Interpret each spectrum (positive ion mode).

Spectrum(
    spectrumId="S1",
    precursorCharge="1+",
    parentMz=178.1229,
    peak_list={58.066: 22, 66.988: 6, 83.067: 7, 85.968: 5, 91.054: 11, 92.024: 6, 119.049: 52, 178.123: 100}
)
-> The ion is C11H16NO+. Elutes at 6 s.
Structure candidates for C11H16NO [M]+, most likely first: (3-formylphenyl)methyl-trimethylazanium, C[N+](C)(C)Cc1cccc(C=O)c1: 34%; (2-formylphenyl)methyl-trimethylazanium, C[N+](C)(C)Cc1ccccc1C=O: 27%; trimethyl(phenacyl)azanium, C[N+](C)(C)CC(=O)c1ccccc1: 16%; (4-formylphenyl)methyl-trimethylazanium, C[N+](C)(C)Cc1ccc(C=O)cc1: 4%; other: 19%

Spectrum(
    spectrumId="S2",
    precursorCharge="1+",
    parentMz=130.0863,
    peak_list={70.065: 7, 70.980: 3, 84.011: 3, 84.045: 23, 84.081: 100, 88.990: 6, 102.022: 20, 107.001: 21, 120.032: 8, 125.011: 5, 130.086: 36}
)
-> Likely formula C6H11NO2 ([M+H]+, ion C6H12NO2+). Elutes at 16 s.
Structure candidates for C6H11NO2 [M+H]+, most likely first: Pipecolic acid, O=C(O)C1CCCCN1: 12%; cycloleucine, NC1(C(=O)O)CCCC1: 5%; 2-iminohexanoic acid, CCCCC(=N)C(=O)O: 3%; other: 80%

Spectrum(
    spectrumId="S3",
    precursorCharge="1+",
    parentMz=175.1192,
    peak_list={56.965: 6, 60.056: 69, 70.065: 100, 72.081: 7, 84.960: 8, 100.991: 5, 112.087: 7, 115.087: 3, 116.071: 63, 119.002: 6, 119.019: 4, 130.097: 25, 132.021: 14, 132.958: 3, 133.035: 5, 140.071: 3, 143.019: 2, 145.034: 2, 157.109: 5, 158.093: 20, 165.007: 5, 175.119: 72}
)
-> Putatively Arginine (C6H14N4O2, [M+H]+): NC(N)=NCCCC(N)C(=O)O. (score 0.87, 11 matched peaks). Elutes at 18 s.

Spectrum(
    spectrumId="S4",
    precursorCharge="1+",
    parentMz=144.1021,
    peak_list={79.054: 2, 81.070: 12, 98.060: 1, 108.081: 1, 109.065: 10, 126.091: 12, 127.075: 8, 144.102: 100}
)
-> The ion is C7H14NO2+. Elutes at 18 s.

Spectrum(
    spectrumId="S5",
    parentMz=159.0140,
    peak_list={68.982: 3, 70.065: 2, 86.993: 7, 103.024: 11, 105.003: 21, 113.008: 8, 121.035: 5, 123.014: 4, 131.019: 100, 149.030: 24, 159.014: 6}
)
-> Unassigned. Elutes at 20 s.

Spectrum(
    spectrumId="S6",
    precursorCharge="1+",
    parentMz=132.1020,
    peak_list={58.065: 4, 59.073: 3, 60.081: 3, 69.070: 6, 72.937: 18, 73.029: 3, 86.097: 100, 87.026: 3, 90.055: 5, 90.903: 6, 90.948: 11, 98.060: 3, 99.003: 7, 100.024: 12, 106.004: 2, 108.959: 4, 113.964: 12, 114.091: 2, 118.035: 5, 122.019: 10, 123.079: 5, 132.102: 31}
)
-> The ion is C6H14NO2+. May be an in-source fragment. Elutes at 21 s.

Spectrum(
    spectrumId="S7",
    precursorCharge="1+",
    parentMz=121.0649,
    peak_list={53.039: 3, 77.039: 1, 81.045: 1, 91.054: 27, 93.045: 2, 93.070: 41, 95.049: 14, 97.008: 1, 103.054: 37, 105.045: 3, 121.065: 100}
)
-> The ion is C8H9O+. Elutes at 22 s.

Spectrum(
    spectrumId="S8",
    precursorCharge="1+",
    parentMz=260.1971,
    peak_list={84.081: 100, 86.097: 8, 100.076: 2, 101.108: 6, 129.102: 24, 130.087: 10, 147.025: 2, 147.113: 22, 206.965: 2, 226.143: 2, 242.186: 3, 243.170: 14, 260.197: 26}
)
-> [M+H]+, C12H25N3O3, CC(C)CC(NC(=O)C(N)CCCCN)C(=O)O, H-Lys-Leu-OH [level 2] Alternative with the same formula: Lysyl-Isoleucine (CCC(C)C(NC(=O)C(N)CCCCN)C(=O)O). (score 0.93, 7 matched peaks). Elutes at 24 s.

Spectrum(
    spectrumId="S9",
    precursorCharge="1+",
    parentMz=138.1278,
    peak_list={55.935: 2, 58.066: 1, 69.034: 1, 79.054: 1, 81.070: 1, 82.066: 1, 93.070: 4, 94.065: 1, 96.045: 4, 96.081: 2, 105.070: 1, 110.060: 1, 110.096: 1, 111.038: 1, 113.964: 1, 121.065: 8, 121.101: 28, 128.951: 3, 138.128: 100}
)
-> The ion is C9H16N+. Elutes at 25 s.

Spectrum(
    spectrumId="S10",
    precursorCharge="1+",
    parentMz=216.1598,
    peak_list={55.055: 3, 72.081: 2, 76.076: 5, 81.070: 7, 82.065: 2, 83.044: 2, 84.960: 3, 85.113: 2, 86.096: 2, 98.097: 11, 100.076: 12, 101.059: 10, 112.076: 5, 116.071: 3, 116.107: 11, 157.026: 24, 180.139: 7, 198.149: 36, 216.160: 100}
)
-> Likely formula C11H21NO3 ([M+H]+, ion C11H22NO3+). Elutes at 29 s.

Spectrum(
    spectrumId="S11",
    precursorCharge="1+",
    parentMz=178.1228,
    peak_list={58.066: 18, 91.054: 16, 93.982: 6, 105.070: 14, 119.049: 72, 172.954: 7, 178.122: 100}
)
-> The ion is C11H16NO+. Elutes at 64 s.
Structure candidates for C11H16NO [M]+, most likely first: (3-formylphenyl)methyl-trimethylazanium, C[N+](C)(C)Cc1cccc(C=O)c1: 34%; (2-formylphenyl)methyl-trimethylazanium, C[N+](C)(C)Cc1ccccc1C=O: 27%; trimethyl(phenacyl)azanium, C[N+](C)(C)CC(=O)c1ccccc1: 16%; (4-formylphenyl)methyl-trimethylazanium, C[N+](C)(C)Cc1ccc(C=O)cc1: 4%; other: 19%

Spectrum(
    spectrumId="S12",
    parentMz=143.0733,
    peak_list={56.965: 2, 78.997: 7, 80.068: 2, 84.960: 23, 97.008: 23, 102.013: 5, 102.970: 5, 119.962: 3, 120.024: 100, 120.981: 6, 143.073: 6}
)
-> Not annotated. Elutes at 116 s.

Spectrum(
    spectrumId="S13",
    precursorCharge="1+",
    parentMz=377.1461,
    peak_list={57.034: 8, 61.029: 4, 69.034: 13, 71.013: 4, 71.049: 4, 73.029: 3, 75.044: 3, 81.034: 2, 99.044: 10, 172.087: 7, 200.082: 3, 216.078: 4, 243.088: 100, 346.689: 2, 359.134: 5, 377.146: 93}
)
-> [M+H]+, C17H20N4O6, Cc1cc2nc3c(=O)[nH]c(=O)nc-3n(CC(O)C(O)C(O)CO)c2cc1C, Riboflavin [level 2]. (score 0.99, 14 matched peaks). Elutes at 151 s.

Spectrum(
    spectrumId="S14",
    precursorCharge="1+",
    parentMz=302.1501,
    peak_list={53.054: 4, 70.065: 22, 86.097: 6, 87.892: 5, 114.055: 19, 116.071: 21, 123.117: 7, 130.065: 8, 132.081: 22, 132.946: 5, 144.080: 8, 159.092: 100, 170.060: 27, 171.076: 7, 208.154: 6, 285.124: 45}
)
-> trp-pro, NC(Cc1c[nH]c2ccccc12)C(=O)N1CCCC1C(=O)O or a close isomer (C16H19N3O3, [M+H]+). Elutes at 154 s.
Structure candidates for C16H19N3O3 [M+H]+, most likely first: trp-pro, NC(Cc1c[nH]c2ccccc12)C(=O)N1CCCC1C(=O)O: 93%; other: 7%

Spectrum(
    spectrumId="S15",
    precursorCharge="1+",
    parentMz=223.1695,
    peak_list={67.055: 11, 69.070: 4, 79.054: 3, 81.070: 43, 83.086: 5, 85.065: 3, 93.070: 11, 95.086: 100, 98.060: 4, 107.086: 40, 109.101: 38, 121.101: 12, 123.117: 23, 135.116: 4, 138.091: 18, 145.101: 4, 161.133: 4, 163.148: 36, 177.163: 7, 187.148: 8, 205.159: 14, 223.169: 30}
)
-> The ion is C14H23O2+. Elutes at 155 s.

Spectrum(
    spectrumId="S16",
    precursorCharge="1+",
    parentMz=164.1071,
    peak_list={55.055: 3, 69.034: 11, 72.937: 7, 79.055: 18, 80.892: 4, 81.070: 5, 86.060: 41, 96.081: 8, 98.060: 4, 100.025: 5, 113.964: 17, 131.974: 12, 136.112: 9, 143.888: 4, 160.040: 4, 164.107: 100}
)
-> The ion is C10H14NO+. Elutes at 157 s.

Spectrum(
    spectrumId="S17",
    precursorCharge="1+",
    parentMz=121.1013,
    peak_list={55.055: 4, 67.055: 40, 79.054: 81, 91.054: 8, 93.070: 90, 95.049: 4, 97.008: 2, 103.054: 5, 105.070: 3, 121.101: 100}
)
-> The ion is C9H13+. Elutes at 161 s.

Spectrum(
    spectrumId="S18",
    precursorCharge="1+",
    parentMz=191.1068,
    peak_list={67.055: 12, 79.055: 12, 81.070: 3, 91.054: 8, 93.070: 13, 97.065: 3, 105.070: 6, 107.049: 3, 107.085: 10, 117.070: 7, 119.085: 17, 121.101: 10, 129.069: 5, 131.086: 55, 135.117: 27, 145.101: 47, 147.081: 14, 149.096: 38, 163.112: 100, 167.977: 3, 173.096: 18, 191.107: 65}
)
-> The ion is C12H15O2+. Elutes at 161 s.

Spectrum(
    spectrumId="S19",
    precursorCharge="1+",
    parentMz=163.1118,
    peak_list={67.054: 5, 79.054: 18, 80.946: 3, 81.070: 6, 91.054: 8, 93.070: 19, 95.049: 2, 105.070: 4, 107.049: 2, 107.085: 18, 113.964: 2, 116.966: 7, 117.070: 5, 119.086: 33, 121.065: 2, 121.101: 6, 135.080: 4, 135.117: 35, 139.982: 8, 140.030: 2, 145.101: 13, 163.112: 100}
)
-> The ion is C11H15O+. Elutes at 162 s.

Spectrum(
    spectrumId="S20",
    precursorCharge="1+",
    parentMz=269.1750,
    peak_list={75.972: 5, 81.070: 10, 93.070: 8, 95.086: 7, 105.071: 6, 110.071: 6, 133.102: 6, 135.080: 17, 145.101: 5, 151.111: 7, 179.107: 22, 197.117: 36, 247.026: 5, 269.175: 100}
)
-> The ion is C15H25O4+. Elutes at 163 s.

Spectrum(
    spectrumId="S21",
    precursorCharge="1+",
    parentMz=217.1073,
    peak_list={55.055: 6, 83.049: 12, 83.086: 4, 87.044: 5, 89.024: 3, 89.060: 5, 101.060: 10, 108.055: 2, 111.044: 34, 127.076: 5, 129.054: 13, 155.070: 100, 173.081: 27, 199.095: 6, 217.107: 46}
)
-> The ion is C10H17O5+. Elutes at 165 s.

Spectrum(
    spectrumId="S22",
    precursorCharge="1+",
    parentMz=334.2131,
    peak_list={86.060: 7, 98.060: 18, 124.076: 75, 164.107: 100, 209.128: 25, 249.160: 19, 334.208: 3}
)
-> Likely formula C18H27N3O3 ([M+H]+, ion C18H28N3O3+). Elutes at 169 s.
Structure candidates for C18H27N3O3 [M+H]+, most likely first: O=C1CCCN1C=CCC(CCN1CCCC1=O)N1CCCC1=O (in silico): 7%; O=C1CCCN1C1CC(N2CCCC2=O)CC(N2CCCC2=O)C1 (in silico): 3%; other: 90%

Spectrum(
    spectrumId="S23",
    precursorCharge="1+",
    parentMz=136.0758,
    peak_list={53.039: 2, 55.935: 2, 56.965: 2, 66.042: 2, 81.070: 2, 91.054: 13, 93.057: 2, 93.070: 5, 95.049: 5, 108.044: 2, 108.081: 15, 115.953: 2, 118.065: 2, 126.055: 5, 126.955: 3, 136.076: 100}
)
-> The ion is C8H10NO+. Elutes at 171 s.

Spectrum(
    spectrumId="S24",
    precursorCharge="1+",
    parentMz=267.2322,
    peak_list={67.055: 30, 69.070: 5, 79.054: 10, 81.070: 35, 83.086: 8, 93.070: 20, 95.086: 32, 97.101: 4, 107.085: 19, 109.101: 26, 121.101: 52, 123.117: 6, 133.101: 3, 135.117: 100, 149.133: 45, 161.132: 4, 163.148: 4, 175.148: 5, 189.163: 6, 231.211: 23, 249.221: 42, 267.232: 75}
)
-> The ion is C17H31O2+. Elutes at 177 s.

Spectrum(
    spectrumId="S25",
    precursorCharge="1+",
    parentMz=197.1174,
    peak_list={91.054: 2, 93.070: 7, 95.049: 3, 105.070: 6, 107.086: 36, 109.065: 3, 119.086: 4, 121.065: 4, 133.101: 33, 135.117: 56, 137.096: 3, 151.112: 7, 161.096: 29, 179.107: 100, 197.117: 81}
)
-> Putatively Loliolide (C11H16O3, [M+H]+): CC1(C)CC(O)CC2(C)OC(=O)C=C12. Elutes at 178 s.

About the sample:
Source given for the study: environmental samples
Mass spectrometer: Q Exactive
Preparation in this study: Extraction in 7:3 MeOH:water (bulk) or 9:1 ethanol:water (swabs), Oasis HLB SPE, Vanquish UHPLC Kinetex C18, Q Exactive positive-mode DDA.
Run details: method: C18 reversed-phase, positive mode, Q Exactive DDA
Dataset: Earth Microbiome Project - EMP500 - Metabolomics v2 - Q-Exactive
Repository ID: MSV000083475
